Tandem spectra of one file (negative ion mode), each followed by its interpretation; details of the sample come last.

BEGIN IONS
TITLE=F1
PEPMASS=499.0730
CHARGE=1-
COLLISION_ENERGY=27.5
169.0135 100 C7H5O5-
331.0670 77 C13H6F3N8-
125.0234 77
166.9978 77
141.0185 57 C6H5O4-
139.0027 41
123.0077 40
111.0078 33 C3HN3O2-•
499.0733 31 C20H10F3N8O5- precursor
271.0459 27
END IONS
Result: Ion C20H10F3N8O5-; neutral C20H11F3N8O5, RDBE 18; structure open.

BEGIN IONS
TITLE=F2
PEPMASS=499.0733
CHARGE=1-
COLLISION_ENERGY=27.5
152.0107 100
85.0283 92
125.0234 81
168.0056 78
331.0668 73 C13H6F3N8-
169.0134 68 C7H5O5-
166.9978 65
108.0205 61 C4H2N3O-
139.0027 57
315.0728 46
END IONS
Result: Best formula C20H11F3N8O5 as [M-H]-; not identified further.

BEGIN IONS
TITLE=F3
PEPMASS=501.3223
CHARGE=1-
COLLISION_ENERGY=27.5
501.3221 100 C30H45O6- precursor
483.3110 14 C30H43O5-
391.2997 2 C28H39O-
379.3004 2 C27H39O-
484.3167 2
71.0490 2
121.0287 2 C7H5O2-
409.3112 2 C28H41O2-
441.3004 1 C28H41O4-
471.3069 1
END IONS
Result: The ion is C30H45O6-. Class: Prenol lipids. Confidence 1.00.

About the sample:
Study organism: Indigofera bungeana
MS platform: Q Exactive
Dataset: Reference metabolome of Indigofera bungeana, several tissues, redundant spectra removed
